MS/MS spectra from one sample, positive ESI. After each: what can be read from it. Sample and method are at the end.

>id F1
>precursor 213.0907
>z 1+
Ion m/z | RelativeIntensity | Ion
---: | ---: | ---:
135.0439 | 100 | C8H7O2+
213.0909 | 71 | precursor
107.0491 | 46 | C7H7O+
91.0542 | 12 | C7H7+
167.0855 | 10 | C13H11+
103.0541 | 8 | C8H7+
121.0283 | 7 | C7H5O2+
195.0802 | 5 | C14H11O+
109.0284 | 3 | 
177.0697 | 3 | 
Interpretation: The ion is C14H13O2+. Class: Stilbenes. (p = 1.00). Observed at 4.7 min.

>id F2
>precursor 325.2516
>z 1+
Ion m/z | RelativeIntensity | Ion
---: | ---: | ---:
325.2522 | 100 | precursor
307.2414 | 41 | C23H31+
147.1167 | 25 | C11H15+
161.1323 | 18 | C12H17+
159.1170 | 16 | C12H15+
109.1012 | 13 | C8H13+
211.1478 | 12 | C16H19+
95.0855 | 12 | C7H11+
107.0852 | 10 | C8H11+
199.1483 | 10 | C15H19+
145.1009 | 10 | C11H13+
149.1325 | 9 | C11H17+
93.0698 | 8 | C7H9+
215.1428 | 8 | C15H19O+
Interpretation: Level 3: related to the [M+H-H2O]+ ion of pregnenolone, CC(=O)C1CCC2C3CC=C4CC(O)CCC4(C)C3CCC12C, with +C2H2 (+26.0157 Da). That gives C23H33O+. Probably C2H2 more (two carbons and a double bond); the site is not known. Treat the relationship as a lead only. Observed at 4.7 min.

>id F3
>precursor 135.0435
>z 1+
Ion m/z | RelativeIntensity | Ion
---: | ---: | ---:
107.0491 | 100 | C7H7O+
107.0855 | 69 | 
93.0699 | 66 | 
79.0544 | 47 | C6H7+
135.0440 | 41 | precursor
91.0542 | 16 | C7H7+
67.0545 | 15 | 
106.0733 | 13 | 
81.0702 | 8 | 
105.0698 | 7 | 
55.0547 | 6 | 
119.0855 | 6 | 
55.0182 | 5 | C3H3O+
117.0699 | 5 | 
Interpretation: The ion is C8H7O2+. May be an in-source fragment. (p = 1.00). Observed at 4.7 min.

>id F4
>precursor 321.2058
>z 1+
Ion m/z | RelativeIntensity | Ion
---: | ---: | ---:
321.2055 | 100 | precursor
257.1899 | 72 | C18H25O+
275.1996 | 36 | C18H27O2+
189.1274 | 33 | C13H17O+
107.0856 | 32 | C8H11+
145.1012 | 20 | C11H13+
171.1167 | 20 | C13H15+
159.1166 | 19 | C12H15+
161.1323 | 18 | C12H17+
127.0750 | 18 | C7H11O2+
229.1952 | 17 | C17H25+
149.1326 | 17 | C11H17+
99.0804 | 16 | C6H11O+
303.1952 | 16 | C19H27O3+
Interpretation: C19H29O4+; most likely C19H28O4 as [M+H]+. No structure assigned. (p = 0.71). Observed at 4.7 min.

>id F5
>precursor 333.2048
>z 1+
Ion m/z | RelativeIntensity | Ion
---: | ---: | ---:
333.2050 | 100 | precursor
287.2011 | 41 | C19H27O2+
315.1950 | 27 | C20H27O3+
269.1901 | 24 | C19H25O+
145.1012 | 14 | C11H13+
297.1859 | 11 | C20H25O2+
159.1164 | 9 | C12H15+
81.0701 | 9 | C6H9+
121.1015 | 8 | C9H13+
95.0851 | 8 | C7H11+
217.1601 | 7 | 
157.1016 | 7 | C12H13+
197.1162 | 7 | 
147.0802 | 7 | C10H11O+
Interpretation: The ion is C20H29O4+. (p = 0.99). Observed at 4.7 min.

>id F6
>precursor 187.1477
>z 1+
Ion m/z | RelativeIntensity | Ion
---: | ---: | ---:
187.1481 | 100 | precursor
145.1013 | 48 | C11H13+
159.1170 | 17 | C12H15+
131.0859 | 13 | C10H11+
117.0699 | 11 | C9H9+
88.0217 | 8 | 
159.0809 | 7 | 
105.0698 | 4 | C8H9+
119.0856 | 3 | C9H11+
145.0649 | 3 | 
172.1247 | 3 | 
95.0854 | 2 | C7H11+
169.1013 | 2 | 
91.9123 | 2 | 
Interpretation: The ion is C14H19+. (p = 1.00). Observed at 4.7 min.

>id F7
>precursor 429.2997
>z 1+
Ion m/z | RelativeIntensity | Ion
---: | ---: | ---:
147.1167 | 100 | C11H15+
159.1168 | 99 | C12H15+
145.1012 | 98 | C11H13+
429.3039 | 88 | precursor
411.2888 | 85 | C27H39O3+
107.0855 | 85 | C8H11+
95.0855 | 69 | C7H11+
253.1963 | 68 | 
161.1325 | 67 | C12H17+
119.0854 | 64 | C9H11+
157.1011 | 59 | C12H13+
173.1323 | 40 | C13H17+
171.1169 | 39 | C13H15+
131.0857 | 37 | C10H11+
Interpretation: The ion is C27H41O4+. (p = 1.00). Observed at 4.7 min.

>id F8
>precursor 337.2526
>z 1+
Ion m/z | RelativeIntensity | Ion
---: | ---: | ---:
337.2517 | 100 | precursor
209.1333 | 39 | C16H17+
319.2414 | 34 | C24H31+
227.1429 | 26 | C16H19O+
95.0856 | 9 | C7H11+
185.1336 | 8 | 
123.1166 | 8 | C9H15+
159.1164 | 7 | C12H15+
223.1475 | 6 | C17H19+
105.0692 | 5 | C8H9+
136.0567 | 5 | 
237.2631 | 5 | 
211.1455 | 5 | 
151.1119 | 5 | C10H15O+
Interpretation: Tentative composition C24H33O+. (p = 0.77). Observed at 4.8 min.

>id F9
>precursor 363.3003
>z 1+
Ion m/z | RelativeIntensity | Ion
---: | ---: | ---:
72.0810 | 100 | C4H10N+
363.3018 | 72 | precursor
70.0652 | 48 | C4H8N+
346.2737 | 42 | C22H36NO2+
81.0700 | 26 | C6H9+
257.1898 | 26 | 
93.0700 | 12 | C7H9+
119.0855 | 11 | C9H11+
67.0547 | 11 | C5H7+
95.0855 | 10 | C7H11+
133.1013 | 10 | C10H13+
79.0543 | 9 | C6H7+
109.1017 | 9 | C8H13+
131.0858 | 9 | C10H11+
Interpretation: Tentative composition C22H39N2O2+. (p = 0.76). Observed at 4.8 min.

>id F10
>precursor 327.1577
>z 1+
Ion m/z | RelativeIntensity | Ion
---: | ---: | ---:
299.1635 | 100 | C19H23O3+
281.1525 | 86 | C19H21O2+
327.1573 | 81 | precursor
223.1121 | 45 | C16H15O+
59.0495 | 34 | C3H7O+
298.1304 | 30 | 
283.1688 | 27 | C19H23O2+
268.1202 | 10 | 
228.0469 | 10 | 
238.1089 | 7 | 
222.1865 | 7 | 
195.1168 | 6 | C15H15+
91.9127 | 6 | 
81.0701 | 5 | C6H9+
Interpretation: The ion is C20H23O4+. (p = 1.00). Observed at 4.8 min.
Ranked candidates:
- CC12CCCC3(C)C1=C(OC2=O)C(=O)c1cc(C(C)(C)O)ccc13 as [M+H]+: 0.32
- Cc1c2c3c(cc(=O)c1C)CCC14C(=O)OC(CC1C)C(C2)C34O as [M+H]+: 0.06
- CC1(C(=O)O)CCCC2(C)C1=C(O)C(=O)c1cc(C(C)(C)O)ccc12 as [M+H-H2O]+: 0.05
- Cc1cc(=O)c(C)c2c3c1CC1C4CC(C)C(CC2)(C(=O)O4)C31O as [M+H]+: 0.05
- something else: 0.52

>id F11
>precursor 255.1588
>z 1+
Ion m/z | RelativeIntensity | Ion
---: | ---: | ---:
195.1379 | 100 | C12H19O2+
109.1010 | 20 | C8H13+
151.1480 | 13 | C11H19+
149.1324 | 13 | C11H17+
139.0751 | 13 | C8H11O2+
57.0704 | 9 | C4H9+
167.1430 | 9 | C11H19O+
137.0961 | 6 | C9H13O+
191.1430 | 6 | C13H19O+
135.0803 | 5 | C9H11O+
95.0857 | 4 | C7H11+
Interpretation: C14H23O4+; most likely C14H22O4 as [M+H]+. No structure assigned. (p = 0.91). Observed at 4.8 min.

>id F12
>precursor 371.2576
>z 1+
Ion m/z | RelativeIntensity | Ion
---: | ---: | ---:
371.2578 | 100 | precursor
353.2473 | 95 | C24H33O2+
335.2368 | 50 | C24H31O+
159.1169 | 22 | C12H15+
145.1012 | 19 | C11H13+
147.1167 | 17 | C11H15+
133.1009 | 17 | C10H13+
177.1276 | 15 | C12H17O+
135.1165 | 14 | C10H15+
119.0856 | 14 | C9H11+
95.0853 | 14 | C7H11+
107.0855 | 14 | C8H11+
229.1588 | 13 | C16H21O+
121.1011 | 13 | C9H13+
Interpretation: The ion is C24H35O3+. Class: Steroids and steroid derivatives. May be an in-source fragment. (p = 1.00). Observed at 4.8 min.

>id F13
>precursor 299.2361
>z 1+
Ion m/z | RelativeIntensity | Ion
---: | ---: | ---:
299.2366 | 100 | precursor
281.2267 | 42 | C21H29+
159.1169 | 32 | C12H15+
253.1946 | 29 | C19H25+
145.1016 | 28 | C11H13+
95.0856 | 23 | C7H11+
173.1326 | 22 | C13H17+
121.1013 | 22 | C9H13+
133.1012 | 21 | C10H13+
107.0856 | 21 | C8H11+
157.1014 | 19 | C12H13+
225.1638 | 18 | C17H21+
199.1475 | 17 | C15H19+
81.0701 | 16 | C6H9+
Interpretation: The ion is C21H31O+. Class: Steroids and steroid derivatives. (p = 1.00). Observed at 4.8 min.

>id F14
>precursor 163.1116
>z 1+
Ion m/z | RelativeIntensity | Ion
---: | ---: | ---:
163.1117 | 100 | precursor
107.0856 | 33 | C8H11+
93.0699 | 32 | C7H9+
145.1013 | 30 | C11H13+
79.0544 | 21 | C6H7+
113.9638 | 21 | 
121.0648 | 20 | C8H9O+
135.1171 | 18 | C10H15+
121.1012 | 16 | C9H13+
81.0700 | 14 | C6H9+
105.0700 | 13 | C8H9+
117.0699 | 13 | C9H9+
107.0493 | 13 | C7H7O+
95.0852 | 10 | C7H11+
Interpretation: The ion is C11H15O+. (p = 1.00). Observed at 4.9 min.

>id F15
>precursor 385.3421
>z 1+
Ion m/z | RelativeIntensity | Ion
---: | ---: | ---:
367.3321 | 100 | C22H43N2O2+
350.3054 | 93 | C22H40NO2+
72.0811 | 66 | C4H10N+
385.3420 | 40 | precursor
368.3371 | 11 | 
81.0701 | 10 | C6H9+
95.0855 | 10 | C7H11+
351.3085 | 9 | 
109.1010 | 8 | C8H13+
67.0546 | 8 | C5H7+
135.1166 | 8 | C10H15+
367.2274 | 6 | 
121.1012 | 4 | 
98.0600 | 3 | 
Interpretation: C22H45N2O3+; most likely C22H44N2O3 as [M+H]+. No structure assigned. (p = 0.98). Observed at 4.9 min.

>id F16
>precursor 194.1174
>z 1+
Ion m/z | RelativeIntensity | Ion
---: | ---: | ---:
194.1175 | 100 | precursor
135.0442 | 58 | C8H7O2+
58.0656 | 18 | C3H8N+
135.1168 | 6 | C10H15+
133.1012 | 6 | C10H13+
147.1171 | 6 | 
105.0700 | 5 | C8H9+
81.0700 | 3 | C6H9+
119.0856 | 3 | C9H11+
175.1480 | 3 | 
93.0697 | 3 | C7H9+
107.0491 | 2 | 
107.0856 | 2 | 
109.1013 | 2 | 
Interpretation: The ion is C11H16NO2+. (p = 1.00). Observed at 4.9 min.
Ranked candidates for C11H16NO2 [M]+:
- (4-carboxyphenyl)methyl-trimethylazanium, C[N+](C)(C)Cc1ccc(C(=O)O)cc1: 0.30
- something else: 0.70

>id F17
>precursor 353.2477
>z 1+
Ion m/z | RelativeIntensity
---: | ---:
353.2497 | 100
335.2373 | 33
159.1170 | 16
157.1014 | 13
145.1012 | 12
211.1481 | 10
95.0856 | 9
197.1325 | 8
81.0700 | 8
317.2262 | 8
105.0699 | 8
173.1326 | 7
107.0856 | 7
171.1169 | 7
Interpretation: Unknown. Observed at 4.9 min.

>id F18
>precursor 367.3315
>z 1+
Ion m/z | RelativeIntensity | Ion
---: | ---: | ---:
367.3339 | 100 | precursor
350.3051 | 85 | C22H40NO2+
72.0810 | 62 | C4H10N+
95.0858 | 14 | C7H11+
349.2906 | 13 | 
121.1015 | 13 | C9H13+
81.0701 | 10 | C6H9+
351.3112 | 9 | 
109.1015 | 9 | C8H13+
67.0546 | 8 | C5H7+
93.0701 | 8 | C7H9+
79.0546 | 5 | C6H7+
107.0858 | 5 | C8H11+
113.0963 | 5 | C7H13O+
Interpretation: The ion is C22H43N2O2+. (p = 0.99). Observed at 4.9 min.

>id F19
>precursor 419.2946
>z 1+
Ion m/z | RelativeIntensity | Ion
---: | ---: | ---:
419.2924 | 100 | precursor
187.1480 | 83 | C14H19+
185.1323 | 58 | C14H17+
173.1320 | 46 | C13H17+
145.1013 | 30 | C11H13+
119.0855 | 25 | C9H11+
161.1322 | 22 | C12H17+
95.0856 | 22 | C7H11+
199.1475 | 21 | C15H19+
147.1166 | 12 | C11H15+
159.1160 | 12 | C12H15+
183.1167 | 11 | C14H15+
157.1017 | 11 | C12H13+
131.0859 | 10 | C10H11+
Interpretation: The ion is C29H39O2+. (p = 0.91). Observed at 4.9 min.

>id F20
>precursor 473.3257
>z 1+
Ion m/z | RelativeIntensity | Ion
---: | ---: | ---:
149.0962 | 100 | C10H13O+
187.1478 | 39 | C14H19+
185.1326 | 31 | 
173.1326 | 29 | C13H17+
159.1167 | 27 | C12H15+
145.1012 | 26 | C11H13+
175.1480 | 26 | C13H19+
161.1327 | 22 | C12H17+
107.0855 | 22 | C8H11+
95.0855 | 21 | C7H11+
135.1169 | 21 | C10H15+
119.0854 | 20 | C9H11+
427.3204 | 19 | C28H43O3+
109.1014 | 17 | C8H13+
Interpretation: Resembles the [M+H-H2O]+ spectrum of Asiatic Acid (CC1CCC2(C(=O)O)CCC3(C)C(=CCC4C5(C)CC(O)C(O)C(C)(CO)C5CCC43C)C2C1C, m/z 471.3469); the precursor differs by +O -CH2. That gives C29H45O5+. The link is tentative. Observed at 4.9 min.

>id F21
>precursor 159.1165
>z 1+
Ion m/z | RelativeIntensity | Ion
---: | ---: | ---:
159.1168 | 100 | precursor
131.0854 | 20 | C10H11+
117.0698 | 12 | C9H9+
144.0931 | 11 | C11H12+•
117.9596 | 8 | 
105.0697 | 5 | C8H9+
91.0541 | 4 | C7H7+
135.9698 | 2 | 
129.0700 | 2 | C10H9+
102.0914 | 2 | 
76.9332 | 1 | 
157.1006 | 1 | 
119.0853 | 1 | C9H11+
91.9122 | 1 | 
Interpretation: The ion is C12H15+. (p = 1.00). Observed at 4.9 min.

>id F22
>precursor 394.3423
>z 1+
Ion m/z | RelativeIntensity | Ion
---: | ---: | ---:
100.0756 | 100 | C5H10NO+
394.3436 | 85 | precursor
278.2477 | 14 | C18H32NO+
95.0855 | 7 | C7H11+
173.1324 | 5 | C13H17+
159.1160 | 5 | C12H15+
123.1170 | 4 | 
119.0856 | 4 | 
109.1011 | 3 | 
187.1484 | 3 | 
238.1656 | 3 | 
98.8991 | 3 | 
Interpretation: C23H44N3O2+; most likely C23H43N3O2 as [M+H]+. No structure assigned. (p = 0.93). Observed at 4.9 min.
Ranked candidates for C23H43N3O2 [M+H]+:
- CCCCCC=CCC=CCCCC(=O)NCCCCNCCCNC(C)=O (in silico): 0.15
- something else: 0.85

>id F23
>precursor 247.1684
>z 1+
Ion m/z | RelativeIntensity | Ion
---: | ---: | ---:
247.1691 | 100 | precursor
201.1637 | 78 | C15H21+
145.1012 | 27 | C11H13+
159.1171 | 27 | C12H15+
95.0855 | 24 | C7H11+
124.0869 | 23 | 
107.0854 | 22 | C8H11+
105.0700 | 20 | C8H9+
177.0910 | 18 | C11H13O2+
81.0699 | 18 | C6H9+
119.0854 | 17 | C9H11+
121.1015 | 17 | C9H13+
131.0855 | 16 | C10H11+
229.1585 | 16 | C16H21O+
Interpretation: The ion is C16H23O2+. (p = 1.00). Observed at 4.9 min.

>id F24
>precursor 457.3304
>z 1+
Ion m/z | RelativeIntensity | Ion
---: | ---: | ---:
187.1480 | 100 | C14H19+
95.0855 | 78 | C7H11+
175.1480 | 66 | C13H19+
233.1537 | 61 | C15H21O2+
119.0854 | 60 | C9H11+
173.1324 | 57 | C13H17+
201.1637 | 54 | C15H21+
189.1638 | 52 | C14H21+
107.0855 | 50 | C8H11+
161.1324 | 49 | C12H17+
145.1012 | 49 | C11H13+
133.1011 | 49 | C10H13+
147.1169 | 48 | C11H15+
159.1168 | 46 | C12H15+
Interpretation: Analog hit: Asiatic Acid | CC1CCC2(C(=O)O)CCC3(C)C(=CCC4C5(C)CC(O)C(O)C(C)(CO)C5CCC43C)C2C1C | [M+H-H2O]+ | delta -14.0157 | -CH2. Ion formula C29H45O4+. The formula is firmer than the structure. Observed at 4.9 min.

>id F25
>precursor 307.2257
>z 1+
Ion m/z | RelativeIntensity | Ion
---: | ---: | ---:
307.2261 | 100 | precursor
275.2004 | 96 | C18H27O2+
81.0700 | 47 | C6H9+
149.0962 | 47 | C10H13O+
95.0855 | 44 | C7H11+
121.1015 | 39 | C9H13+
107.0859 | 35 | C8H11+
133.1012 | 34 | C10H13+
105.0698 | 30 | C8H9+
159.1166 | 30 | C12H15+
93.0700 | 29 | C7H9+
119.0857 | 27 | C9H11+
145.1014 | 27 | C11H13+
135.0800 | 26 | C9H11O+
Interpretation: The ion is C19H31O3+. (p = 1.00). Observed at 4.9 min.
Ranked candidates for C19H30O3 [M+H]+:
- CCC=CCC1C(=O)C=CC1CCCCCCCC(=O)OC: 0.10
- something else: 0.90

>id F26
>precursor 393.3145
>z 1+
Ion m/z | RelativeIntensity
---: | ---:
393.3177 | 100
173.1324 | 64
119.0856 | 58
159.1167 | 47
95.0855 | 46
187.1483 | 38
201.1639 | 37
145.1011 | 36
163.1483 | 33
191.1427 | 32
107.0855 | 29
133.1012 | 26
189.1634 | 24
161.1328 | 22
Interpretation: Unassigned. Observed at 4.9 min.

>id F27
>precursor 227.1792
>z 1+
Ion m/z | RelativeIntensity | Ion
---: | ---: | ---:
227.1792 | 100 | precursor
171.1167 | 45 | C13H15+
185.1326 | 18 | C14H17+
125.0961 | 18 | 
157.1013 | 17 | C12H13+
107.0855 | 15 | C8H11+
67.0547 | 14 | C5H7+
97.1013 | 8 | C7H13+
143.0856 | 8 | C11H11+
71.0495 | 8 | 
81.0702 | 7 | C6H9+
55.0547 | 6 | C4H7+
189.1128 | 6 | 
149.0600 | 5 | 
Interpretation: The ion is C17H23+. (p = 0.99). Observed at 5.0 min.
Ranked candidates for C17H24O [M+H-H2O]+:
- heptadeca-1,9-dien-11,13-diyn-8-ol, C=CCCCCCC(O)C=CC#CC#CCCC: 0.07
- Cc1ccc2c(c1)CCC(C)(O)CCC1(C)CC21: 0.07
- something else: 0.86

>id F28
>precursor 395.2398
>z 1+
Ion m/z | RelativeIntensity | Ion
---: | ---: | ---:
395.2401 | 100 | precursor
335.2186 | 72 | C18H32NaO4+
95.0855 | 16 | C7H11+
159.1167 | 14 | C12H15+
81.0700 | 12 | C6H9+
147.1169 | 12 | C11H15+
107.0854 | 10 | C8H11+
121.1010 | 7 | C9H13+
145.1011 | 6 | C11H13+
119.0854 | 6 | C9H11+
133.1007 | 6 | C10H13+
173.1327 | 5 | C13H17+
211.1487 | 5 | C16H19+
157.1017 | 4 | C12H13+
Interpretation: C20H36NaO6+; most likely C20H36O6 as [M+Na]+. No structure assigned. (p = 0.95). Observed at 5.0 min.

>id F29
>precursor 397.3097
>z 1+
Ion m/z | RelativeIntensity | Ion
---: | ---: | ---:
397.3094 | 100 | precursor
145.1008 | 18 | C11H13+
159.1170 | 17 | C12H15+
133.1009 | 11 | C10H13+
97.1010 | 11 | C7H13+
107.0853 | 11 | C8H11+
95.0856 | 11 | C7H11+
213.1637 | 11 | C16H21+
241.1940 | 10 | C18H25+
227.1791 | 10 | C17H23+
121.1014 | 10 | C9H13+
109.1010 | 9 | C8H13+
81.0701 | 9 | C6H9+
119.0853 | 9 | C9H11+
Interpretation: The ion is C27H41O2+. Class: Steroids and steroid derivatives. (p = 1.00). Observed at 5.0 min.

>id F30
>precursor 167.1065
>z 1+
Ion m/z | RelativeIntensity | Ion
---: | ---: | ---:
107.0854 | 100 | C8H11+
84.9598 | 31 | 
121.1010 | 20 | C9H13+
93.0698 | 15 | C7H9+
149.0963 | 11 | C10H13O+
167.1068 | 9 | precursor
79.0544 | 9 | C6H7+
102.9700 | 7 | 
107.0490 | 7 | C7H7O+
139.0753 | 6 | C8H11O2+
143.9666 | 4 | 
108.0888 | 3 | 
Interpretation: The ion is C10H15O2+. (p = 1.00). Observed at 5.0 min.

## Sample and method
Sample origin: Mus musculus
MS platform: Q Exactive
Study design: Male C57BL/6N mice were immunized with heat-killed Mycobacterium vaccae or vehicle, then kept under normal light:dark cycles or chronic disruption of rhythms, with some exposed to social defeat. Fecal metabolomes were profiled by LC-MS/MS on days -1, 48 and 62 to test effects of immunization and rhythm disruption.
This injection: latitude and longitude as deposited: 40.10 N, 107.25 W; setting: chronic disruption of rhythms; material: feces; method: C18 reverse phase, positive mode, Q Exactive; strain: C57BL/6N; social defeat: SD; treatment: vehicle (borate-buffered saline); time: day 48
Data set: ONR Primary - Stool
Keywords: GNPS, stool, sleep, metabolomics
